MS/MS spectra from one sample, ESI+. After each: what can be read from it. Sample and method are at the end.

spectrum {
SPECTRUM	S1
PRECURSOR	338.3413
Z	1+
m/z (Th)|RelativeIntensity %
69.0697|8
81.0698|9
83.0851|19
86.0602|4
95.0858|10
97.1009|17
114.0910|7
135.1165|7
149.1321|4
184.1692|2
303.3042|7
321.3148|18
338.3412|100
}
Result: Tentative: FA 22:1 amide (C22H43NO, [M+H]+). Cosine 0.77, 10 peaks. Retention 1135 s.
Peak assignments: m/z 338.3412 C22H44NO+ (precursor); m/z 321.3148 C22H41O+ loss of NH3; m/z 303.3042 C22H39+ loss of H2O + NH3; m/z 149.1321 C11H17+ loss of C11H27NO; m/z 135.1165 C10H15+; m/z 114.0910 C6H12NO+; m/z 97.1009 C7H13+; m/z 95.0858 C7H11+; m/z 83.0851 C6H11+; m/z 81.0698 C6H9+; m/z 69.0697 C5H9+

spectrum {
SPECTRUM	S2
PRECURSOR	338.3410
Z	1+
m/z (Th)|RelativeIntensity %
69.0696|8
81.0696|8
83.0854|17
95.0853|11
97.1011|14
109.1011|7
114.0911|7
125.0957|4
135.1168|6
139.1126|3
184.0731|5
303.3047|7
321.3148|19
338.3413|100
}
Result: Tentative: FA 22:1 amide (C22H43NO, [M+H]+). The chain is known only by its carbons and double bonds. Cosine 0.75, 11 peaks. Retention 1107 s.
Peak assignments: m/z 338.3413 C22H44NO+ (precursor); m/z 321.3148 C22H41O+ loss of NH3; m/z 303.3047 C22H39+ loss of H2O + NH3; m/z 135.1168 C10H15+; m/z 114.0911 C6H12NO+; m/z 109.1011 C8H13+; m/z 97.1011 C7H13+; m/z 95.0853 C7H11+; m/z 83.0854 C6H11+; m/z 81.0696 C6H9+; m/z 69.0696 C5H9+

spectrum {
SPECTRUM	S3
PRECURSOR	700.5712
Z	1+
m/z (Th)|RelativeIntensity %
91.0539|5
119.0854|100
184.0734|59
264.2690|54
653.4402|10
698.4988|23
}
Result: [M+H]+ of HexCer 18:1;O2/16:0, C40H77NO8 (rule-based lipid annotation). Retention 1158 s.
Peak assignments: m/z 264.2690 C18H34N+; m/z 119.0854 C9H11+; m/z 91.0539 C7H7+

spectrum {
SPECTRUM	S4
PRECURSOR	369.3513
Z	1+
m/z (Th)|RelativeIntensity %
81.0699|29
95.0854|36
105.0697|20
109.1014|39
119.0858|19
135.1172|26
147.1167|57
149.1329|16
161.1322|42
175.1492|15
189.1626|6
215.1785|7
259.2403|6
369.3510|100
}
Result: The ion is C27H45+. Likely class: Steroids and steroid derivatives. Estimated probability 1.00. Retention 1211 s.
Peak assignments: m/z 369.3510 C27H45+ (precursor); m/z 259.2403 C19H31+ loss of C8H14; m/z 215.1785 C16H23+ loss of C11H22; m/z 189.1626 C14H21+ loss of C13H24; m/z 175.1492 C13H19+ loss of C14H26; m/z 161.1322 C12H17+; m/z 149.1329 C11H17+; m/z 147.1167 C11H15+; m/z 135.1172 C10H15+; m/z 119.0858 C9H11+; m/z 109.1014 C8H13+; m/z 105.0697 C8H9+; m/z 95.0854 C7H11+; m/z 81.0699 C6H9+

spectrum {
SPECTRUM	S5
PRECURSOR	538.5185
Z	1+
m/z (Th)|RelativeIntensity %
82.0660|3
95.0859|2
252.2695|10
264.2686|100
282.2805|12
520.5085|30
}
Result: Head-group and chain ions give ceramide: Cer 18:1;O2/16:0, C34H67NO3, [M+H]+. Retention 1265 s.
Peak assignments: m/z 520.5085 C34H66NO2+ loss of H2O; m/z 282.2805 C18H36NO+; m/z 264.2686 C18H34N+; m/z 252.2695 C17H34N+

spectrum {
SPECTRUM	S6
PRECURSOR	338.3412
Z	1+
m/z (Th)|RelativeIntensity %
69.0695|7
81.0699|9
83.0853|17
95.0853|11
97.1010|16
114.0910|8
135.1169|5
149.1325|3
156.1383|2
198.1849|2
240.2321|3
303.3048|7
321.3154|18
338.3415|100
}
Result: Tentative: FA 22:1 amide (C22H43NO, [M+H]+). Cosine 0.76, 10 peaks. Retention 1120 s.
Peak assignments: m/z 338.3415 C22H44NO+ (precursor); m/z 321.3154 C22H41O+ loss of NH3; m/z 303.3048 C22H39+ loss of H2O + NH3; m/z 149.1325 C11H17+ loss of C11H27NO; m/z 135.1169 C10H15+; m/z 114.0910 C6H12NO+; m/z 97.1010 C7H13+; m/z 95.0853 C7H11+; m/z 83.0853 C6H11+; m/z 81.0699 C6H9+; m/z 69.0695 C5H9+

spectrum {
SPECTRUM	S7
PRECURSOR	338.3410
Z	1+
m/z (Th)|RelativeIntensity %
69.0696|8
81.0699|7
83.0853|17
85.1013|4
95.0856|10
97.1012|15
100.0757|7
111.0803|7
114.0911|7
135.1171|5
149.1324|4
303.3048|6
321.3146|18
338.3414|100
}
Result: [M+H]+ of C22H43NO. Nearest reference: FA 22:1 amide; the fit is partial. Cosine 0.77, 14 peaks. Retention 1118 s.
Peak assignments: m/z 338.3414 C22H44NO+ (precursor); m/z 321.3146 C22H41O+ loss of NH3; m/z 303.3048 C22H39+ loss of H2O + NH3; m/z 149.1324 C11H17+ loss of C11H27NO; m/z 135.1171 C10H15+; m/z 114.0911 C6H12NO+; m/z 111.0803 C7H11O+; m/z 100.0757 C5H10NO+; m/z 97.1012 C7H13+; m/z 95.0856 C7H11+; m/z 85.1013 C6H13+; m/z 83.0853 C6H11+; m/z 81.0699 C6H9+; m/z 69.0696 C5H9+

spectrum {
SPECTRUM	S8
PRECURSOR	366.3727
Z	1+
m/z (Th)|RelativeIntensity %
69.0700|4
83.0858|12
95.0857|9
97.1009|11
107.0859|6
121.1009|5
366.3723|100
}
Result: The ion is C24H48NO+. Estimated probability 0.96. Retention 1139 s.
Peak assignments: m/z 366.3723 C24H48NO+ (precursor); m/z 121.1009 C9H13+; m/z 107.0859 C8H11+; m/z 97.1009 C7H13+; m/z 95.0857 C7H11+; m/z 83.0858 C6H11+; m/z 69.0700 C5H9+

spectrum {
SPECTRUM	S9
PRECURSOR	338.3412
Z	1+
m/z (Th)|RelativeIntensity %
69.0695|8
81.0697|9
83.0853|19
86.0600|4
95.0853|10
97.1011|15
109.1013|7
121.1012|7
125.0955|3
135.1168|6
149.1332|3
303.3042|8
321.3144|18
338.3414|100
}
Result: [M+H]+ of C22H43NO. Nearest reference: FA 22:1 amide; the fit is partial. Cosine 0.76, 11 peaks. Retention 1121 s.
Peak assignments: m/z 338.3414 C22H44NO+ (precursor); m/z 321.3144 C22H41O+ loss of NH3; m/z 303.3042 C22H39+ loss of H2O + NH3; m/z 149.1332 C11H17+ loss of C11H27NO; m/z 135.1168 C10H15+; m/z 121.1012 C9H13+; m/z 109.1013 C8H13+; m/z 97.1011 C7H13+; m/z 95.0853 C7H11+; m/z 83.0853 C6H11+; m/z 81.0697 C6H9+; m/z 69.0695 C5H9+

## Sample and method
Species: Mus musculus
MS platform: impact II
Preparation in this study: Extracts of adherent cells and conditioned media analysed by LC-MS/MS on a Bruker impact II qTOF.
Time: 24 h post exposure
Strain: RAW264.7
Dose: MOI 200
Treatment: exposed to B. thailandensis
Material: conditioned medium
Dataset: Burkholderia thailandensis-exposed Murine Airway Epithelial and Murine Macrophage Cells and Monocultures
